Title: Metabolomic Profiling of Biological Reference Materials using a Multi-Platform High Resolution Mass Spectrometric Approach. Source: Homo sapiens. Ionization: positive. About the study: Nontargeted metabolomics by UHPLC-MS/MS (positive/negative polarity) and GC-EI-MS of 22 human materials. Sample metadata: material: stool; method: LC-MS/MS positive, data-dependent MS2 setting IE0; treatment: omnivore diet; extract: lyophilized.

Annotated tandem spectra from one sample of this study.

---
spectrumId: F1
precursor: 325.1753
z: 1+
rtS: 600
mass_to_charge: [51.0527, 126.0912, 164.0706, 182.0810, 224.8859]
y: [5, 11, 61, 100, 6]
label: [null, "C7H12NO+ loss of C9H13NO4", "C9H10NO2+ loss of C7H15NO3", "C9H12NO3+ loss of C7H13NO2", null]
Assignment: Composition C16H25N2O5+; not identified further.

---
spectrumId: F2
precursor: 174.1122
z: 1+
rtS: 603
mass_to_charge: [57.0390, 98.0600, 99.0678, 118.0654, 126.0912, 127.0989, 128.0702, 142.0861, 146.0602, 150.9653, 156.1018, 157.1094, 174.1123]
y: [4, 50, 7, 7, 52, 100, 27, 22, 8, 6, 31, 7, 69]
label: [null, "C5H8NO+ loss of C3H8O2", null, null, "C7H12NO+ loss of CH4O2", null, "C6H10NO2+ loss of C2H6O", "C7H12NO2+ loss of CH4O", null, null, "C8H14NO2+ loss of H2O", null, "C8H16NO3+ precursor"]
Assignment: Likely formula C8H15NO3 ([M+H]+, ion C8H16NO3+).

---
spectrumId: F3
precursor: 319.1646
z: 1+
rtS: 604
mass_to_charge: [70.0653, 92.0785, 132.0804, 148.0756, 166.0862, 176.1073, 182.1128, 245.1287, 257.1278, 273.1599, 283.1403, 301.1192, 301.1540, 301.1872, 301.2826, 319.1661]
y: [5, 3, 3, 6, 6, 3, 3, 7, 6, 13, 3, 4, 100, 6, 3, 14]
label: ["C4H8N+", null, null, "C9H10NO+ loss of C8H13NO3", "C9H12NO2+ loss of C8H11NO2", null, null, "C14H17N2O2+ loss of C3H6O2", "C15H17N2O2+ loss of C2H6O2", "C16H21N2O2+ loss of CH2O2", null, null, "C17H21N2O3+ loss of H2O", null, null, "C17H23N2O4+ precursor"]
Assignment: Likely formula C17H22N2O4 ([M+H]+, ion C17H23N2O4+).
Possible structures for C17H22N2O4 [M+H]+ (probability): CCc1c(Cc2[nH]c(C(=O)O)c(C)c2CC)[nH]c(C(=O)O)c1C 9% | C=CC1C(=CC2=C(C)C(CCCC(=O)O)C(=O)N2)NC(=O)C1C (in silico) 4% | other 87%

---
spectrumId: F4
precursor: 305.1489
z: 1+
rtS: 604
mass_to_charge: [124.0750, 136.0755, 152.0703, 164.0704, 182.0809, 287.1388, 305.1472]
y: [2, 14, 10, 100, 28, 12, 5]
label: [null, "C8H10NO+ loss of C8H11NO3", "C8H10NO2+ loss of C8H11NO2", "C9H10NO2+ loss of C7H11NO2", "C9H12NO3+ loss of C7H9NO", "C16H19N2O3+ loss of H2O", "C16H21N2O4+ precursor"]
Assignment: Composition C16H21N2O4+; not identified further.

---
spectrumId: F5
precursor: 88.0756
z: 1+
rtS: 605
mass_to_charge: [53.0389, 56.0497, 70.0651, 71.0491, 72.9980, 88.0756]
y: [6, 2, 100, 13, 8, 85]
label: ["C4H5+ loss of H2O + NH3", null, "C4H8N+ loss of H2O", "C4H7O+ loss of NH3", null, "C4H10NO+ precursor"]
Assignment: Composition C4H10NO+; not identified further. May be an in-source fragment.

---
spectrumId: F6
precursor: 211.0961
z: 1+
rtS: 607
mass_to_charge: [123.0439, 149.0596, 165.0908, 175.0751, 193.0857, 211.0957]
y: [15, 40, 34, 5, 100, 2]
label: ["C7H7O2+ loss of C4H8O2", "C9H9O2+ loss of C2H6O2", "C10H13O2+ loss of CH2O2", "C11H11O2+ loss of 2 H2O", "C11H13O3+ loss of H2O", "C11H15O4+ precursor"]
Assignment: Likely formula C11H14O4 ([M+H]+, ion C11H15O4+).
Possible structures for C11H14O4 [M+H]+ (probability): O=C(O)CCCCc1cc(O)cc(O)c1 42% | 5-34DiHydroxyPhenylValeric acid, O=C(O)CCCCc1ccc(O)c(O)c1 8% | other 50%

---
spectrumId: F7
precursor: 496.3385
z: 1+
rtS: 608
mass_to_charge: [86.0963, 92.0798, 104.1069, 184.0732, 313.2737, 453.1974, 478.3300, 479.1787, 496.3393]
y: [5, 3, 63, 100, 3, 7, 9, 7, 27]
label: ["C5H12N+", null, "C5H14NO+", "C5H15NO4P+", null, null, "C24H49NO6P+ loss of H2O", null, "C24H51NO7P+ precursor"]
Assignment: Fragments are those of a lysophosphatidylcholine. Mass fits LPC 16:0, C24H50NO7P, as [M+H]+.

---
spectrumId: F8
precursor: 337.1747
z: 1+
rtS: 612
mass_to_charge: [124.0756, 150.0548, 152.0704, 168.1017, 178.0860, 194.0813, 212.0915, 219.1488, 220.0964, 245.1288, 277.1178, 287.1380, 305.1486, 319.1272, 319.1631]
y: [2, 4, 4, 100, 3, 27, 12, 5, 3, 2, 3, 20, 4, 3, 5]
label: [null, null, null, "C9H14NO2+ loss of C8H11NO3", null, "C10H12NO3+ loss of C7H13NO2", "C10H14NO4+ loss of C7H11NO", "C13H19N2O+ loss of C4H6O4", null, null, null, "C16H19N2O3+ loss of CH6O2", "C16H21N2O4+ loss of CH4O", null, null]
Assignment: Likely formula C17H24N2O5 ([M+H]+, ion C17H25N2O5+).

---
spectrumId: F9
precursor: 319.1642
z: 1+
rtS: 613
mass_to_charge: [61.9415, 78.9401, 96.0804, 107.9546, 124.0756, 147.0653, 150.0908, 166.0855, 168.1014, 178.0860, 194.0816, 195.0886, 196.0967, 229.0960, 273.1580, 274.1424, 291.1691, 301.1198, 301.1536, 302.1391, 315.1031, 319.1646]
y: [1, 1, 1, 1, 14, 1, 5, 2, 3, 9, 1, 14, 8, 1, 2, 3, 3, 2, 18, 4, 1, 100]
label: [null, null, "C6H10N+", null, "C7H10NO+ loss of C10H13NO3", "C6H11O4+ loss of C11H12N2", "C9H12NO+ loss of C8H11NO3", "C9H12NO2+ loss of C8H11NO2", "C9H14NO2+ loss of C8H9NO2", "C10H12NO2+ loss of C7H11NO2", "C10H12NO3+ loss of C7H11NO", "C10H13NO3+•", "C10H14NO3+ loss of C7H9NO", "C13H13N2O2+ loss of C4H10O2", null, null, "C16H23N2O3+ loss of CO", null, "C17H21N2O3+ loss of H2O", "C17H20NO4+ loss of NH3", null, "C17H23N2O4+ precursor"]
Assignment: Composition C17H23N2O4+; not identified further.

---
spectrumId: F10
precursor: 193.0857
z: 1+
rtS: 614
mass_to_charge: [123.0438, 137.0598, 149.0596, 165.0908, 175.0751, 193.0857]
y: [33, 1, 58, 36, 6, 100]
label: ["C7H7O2+ loss of C4H6O", null, "C9H9O2+ loss of C2H4O", "C10H13O2+ loss of CO", "C11H11O2+ loss of H2O", "C11H13O3+ precursor"]
Assignment: Composition C11H13O3+; not identified further.

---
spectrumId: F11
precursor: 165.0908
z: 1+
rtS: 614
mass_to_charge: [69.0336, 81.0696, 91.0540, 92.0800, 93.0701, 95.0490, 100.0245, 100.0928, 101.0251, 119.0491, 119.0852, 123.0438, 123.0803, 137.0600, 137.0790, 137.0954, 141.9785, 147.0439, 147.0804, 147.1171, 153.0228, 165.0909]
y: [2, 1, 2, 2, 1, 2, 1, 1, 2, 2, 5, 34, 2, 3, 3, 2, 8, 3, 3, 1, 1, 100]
label: ["C4H5O+ loss of C6H8O", "C6H9+ loss of C4H4O2", "C7H7+ loss of C3H6O2", null, "C7H9+ loss of C3H4O2", "C6H7O+ loss of C4H6O", null, null, null, "C8H7O+ loss of C2H6O", "C9H11+ loss of CH2O2", "C7H7O2+ loss of C3H6", "C8H11O+ loss of C2H2O", "C8H9O2+ loss of C2H4", null, "C9H13O+ loss of CO", null, null, "C10H11O+ loss of H2O", null, null, "C10H13O2+ precursor"]
Assignment: Composition C10H13O2+; not identified further. May be an in-source fragment.

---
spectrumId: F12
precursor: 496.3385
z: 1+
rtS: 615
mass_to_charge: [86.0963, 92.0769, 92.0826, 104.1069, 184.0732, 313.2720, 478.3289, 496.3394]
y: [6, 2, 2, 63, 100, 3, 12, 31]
label: ["C5H12N+", null, null, "C5H14NO+", "C5H15NO4P+", null, "C24H49NO6P+ loss of H2O", "C24H51NO7P+ precursor"]
Assignment: Fragments are those of a lysophosphatidylcholine. Mass fits LPC 16:0, C24H50NO7P, as [M+H]+. The spectrum gives chain length, not branching or attachment site.

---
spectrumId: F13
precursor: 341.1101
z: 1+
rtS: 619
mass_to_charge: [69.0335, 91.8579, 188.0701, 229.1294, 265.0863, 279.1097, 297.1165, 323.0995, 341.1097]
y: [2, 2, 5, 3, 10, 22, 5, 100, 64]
label: [null, null, "C11H10NO2+ loss of C5H8NNaO3", null, null, "C15H16N2NaO2+ loss of CH2O3", null, "C16H16N2NaO4+ loss of H2O", "C16H18N2NaO5+ precursor"]
Assignment: Likely formula C16H18N2O5 ([M+Na]+, ion C16H18N2NaO5+). Another ion of the same compound would help confirm this.

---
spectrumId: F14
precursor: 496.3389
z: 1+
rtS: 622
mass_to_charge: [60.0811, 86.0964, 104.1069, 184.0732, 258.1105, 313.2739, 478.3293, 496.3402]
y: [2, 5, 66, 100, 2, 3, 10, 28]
label: [null, "C5H12N+", "C5H14NO+", "C5H15NO4P+", null, null, "C24H49NO6P+ loss of H2O", "C24H51NO7P+ precursor"]
Assignment: Level 3: LPC 16:0 | C24H50NO7P | [M+H]+. Branching and the place of the chain on the backbone are not determined.

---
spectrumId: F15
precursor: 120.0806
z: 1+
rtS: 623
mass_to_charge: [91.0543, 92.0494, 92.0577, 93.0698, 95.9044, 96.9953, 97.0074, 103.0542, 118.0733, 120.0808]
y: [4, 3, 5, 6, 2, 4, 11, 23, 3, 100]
label: ["C7H7+ loss of CH3N", "C6H6N+ loss of C2H4", null, "C7H9+ loss of HCN", null, null, null, "C8H7+ loss of NH3", null, null]
Assignment: Composition C8H10N+; not identified further.

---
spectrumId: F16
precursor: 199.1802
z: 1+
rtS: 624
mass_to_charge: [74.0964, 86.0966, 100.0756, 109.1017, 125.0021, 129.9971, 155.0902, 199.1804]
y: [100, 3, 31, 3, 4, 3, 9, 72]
label: ["C4H12N+ loss of C7H11NO", null, "C5H10NO+ loss of C6H13N", null, null, null, null, "C11H23N2O+ precursor"]
Assignment: Likely formula C11H22N2O ([M+H]+, ion C11H23N2O+).
Possible structures for C11H22N2O [M+H]+ (probability): 3-cyclohexyl-1,1-diethylurea, CCN(CC)C(=O)NC1CCCCC1 10% | other 90%

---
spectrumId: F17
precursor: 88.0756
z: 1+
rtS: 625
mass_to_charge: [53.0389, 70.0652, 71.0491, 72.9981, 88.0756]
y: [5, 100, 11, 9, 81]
label: ["C4H5+ loss of H2O + NH3", "C4H8N+ loss of H2O", "C4H7O+ loss of NH3", null, "C4H10NO+ precursor"]
Assignment: Likely formula C4H9NO ([M+H]+, ion C4H10NO+).
Possible structures for C4H9NO [M+H]+ (probability): 3-iminobutan-2-ol, CC(=N)C(C)O 10% | 4-iminobutan-2-ol, CC(O)CC=N 8% | 4-iminobutan-1-ol, N=CCCCO 5% | other 77%

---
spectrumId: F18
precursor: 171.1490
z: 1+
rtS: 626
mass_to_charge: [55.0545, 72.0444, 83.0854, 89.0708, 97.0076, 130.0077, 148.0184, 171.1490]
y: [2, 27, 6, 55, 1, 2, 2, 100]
label: ["C4H7+ loss of C5H12N2O", "C3H6NO+ loss of C6H13N", "C6H11+ loss of C3H8N2O", "C3H9N2O+ loss of C6H10", null, null, null, "C9H19N2O+ precursor"]
Assignment: Likely formula C9H18N2O ([M+H]+, ion C9H19N2O+).
Possible structures for C9H18N2O [M+H]+ (probability): 3-Cyclohexyl-1,1-dimethylurea, CN(C)C(=O)NC1CCCCC1 28% | other 72%

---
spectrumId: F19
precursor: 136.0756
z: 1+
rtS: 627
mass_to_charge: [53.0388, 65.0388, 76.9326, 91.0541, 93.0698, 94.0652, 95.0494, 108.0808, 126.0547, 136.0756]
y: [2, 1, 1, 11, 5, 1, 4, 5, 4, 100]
label: ["C4H5+ loss of C4H5NO", "C5H5+ loss of C3H5NO", null, "C7H7+ loss of CH3NO", "C7H9+ loss of HNCO", "C6H8N+ loss of C2H2O", "C6H7O+ loss of C2H3N", "C7H10N+ loss of CO", null, "C8H10NO+ precursor"]
Assignment: Composition C8H10NO+; not identified further.

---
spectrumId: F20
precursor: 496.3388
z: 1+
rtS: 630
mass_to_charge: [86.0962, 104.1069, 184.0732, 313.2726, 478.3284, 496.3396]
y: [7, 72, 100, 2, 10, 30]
label: ["C5H12N+", "C5H14NO+", "C5H15NO4P+", null, "C24H49NO6P+ loss of H2O", "C24H51NO7P+ precursor"]
Assignment: Level 3: LPC 16:0 | C24H50NO7P | [M+H]+. Branching and the place of the chain on the backbone are not determined.

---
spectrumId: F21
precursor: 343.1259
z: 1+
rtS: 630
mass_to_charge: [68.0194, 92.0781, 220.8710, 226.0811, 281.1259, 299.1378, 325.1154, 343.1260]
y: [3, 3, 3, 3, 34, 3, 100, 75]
label: [null, null, null, null, "C15H18N2NaO2+ loss of CH2O3", null, "C16H18N2NaO4+ loss of H2O", "C16H20N2NaO5+ precursor"]
Assignment: Composition C16H20N2NaO5+; not identified further. Another ion of the same compound would help confirm this.

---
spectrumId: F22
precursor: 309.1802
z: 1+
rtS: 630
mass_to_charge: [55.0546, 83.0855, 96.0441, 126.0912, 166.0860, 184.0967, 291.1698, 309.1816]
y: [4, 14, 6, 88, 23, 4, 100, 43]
label: ["C4H7+", "C6H11+", "C5H6NO+", "C7H12NO+ loss of C9H13NO3", "C9H12NO2+ loss of C7H13NO2", "C9H14NO3+ loss of C7H11NO", "C16H23N2O3+ loss of H2O", "C16H25N2O4+ precursor"]
Assignment: Tentative composition C16H25N2O4+. Another ion of the same compound would help confirm this.

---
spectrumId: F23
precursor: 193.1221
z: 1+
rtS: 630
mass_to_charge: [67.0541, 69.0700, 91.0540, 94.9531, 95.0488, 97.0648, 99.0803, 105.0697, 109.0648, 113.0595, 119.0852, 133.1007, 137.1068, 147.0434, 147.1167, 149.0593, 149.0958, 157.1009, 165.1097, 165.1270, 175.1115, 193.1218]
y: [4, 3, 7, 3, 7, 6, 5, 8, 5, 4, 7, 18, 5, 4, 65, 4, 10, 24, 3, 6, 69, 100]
label: ["C5H7+ loss of C7H10O2", null, "C7H7+ loss of C5H10O2", null, "C6H7O+ loss of C6H10O", "C6H9O+ loss of C6H8O", "C6H11O+ loss of C6H6O", "C8H9+ loss of C4H8O2", "C7H9O+ loss of C5H8O", "C6H9O2+ loss of C6H8", "C9H11+ loss of C3H6O2", "C10H13+ loss of C2H4O2", null, null, "C11H15+ loss of CH2O2", "C9H9O2+ loss of C3H8", "C10H13O+ loss of C2H4O", "C12H13+ loss of 2 H2O", null, "C11H17O+ loss of CO", "C12H15O+ loss of H2O", "C12H17O2+ precursor"]
Assignment: Composition C12H17O2+; not identified further.

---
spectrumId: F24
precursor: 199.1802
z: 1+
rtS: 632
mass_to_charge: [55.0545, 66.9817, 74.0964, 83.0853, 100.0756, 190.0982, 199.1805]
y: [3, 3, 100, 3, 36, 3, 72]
label: [null, null, "C4H12N+ loss of C7H11NO", null, "C5H10NO+ loss of C6H13N", null, "C11H23N2O+ precursor"]
Assignment: Likely formula C11H22N2O ([M+H]+, ion C11H23N2O+).
Possible structures for C11H22N2O [M+H]+ (probability): 3-cyclohexyl-1,1-diethylurea, CCN(CC)C(=O)NC1CCCCC1 20% | other 80%

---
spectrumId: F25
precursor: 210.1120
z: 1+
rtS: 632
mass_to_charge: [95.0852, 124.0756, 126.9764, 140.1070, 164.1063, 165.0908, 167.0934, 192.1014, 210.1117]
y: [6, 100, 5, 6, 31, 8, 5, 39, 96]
label: ["C7H11+ loss of C4H5NO3", "C7H10NO+ loss of C4H6O2", null, "C8H14NO+ loss of C3H2O2", "C10H14NO+ loss of CH2O2", "C10H13O2+ loss of CH3NO", null, "C11H14NO2+ loss of H2O", "C11H16NO3+ precursor"]
Assignment: Likely formula C11H15NO3 ([M+H]+, ion C11H16NO3+).
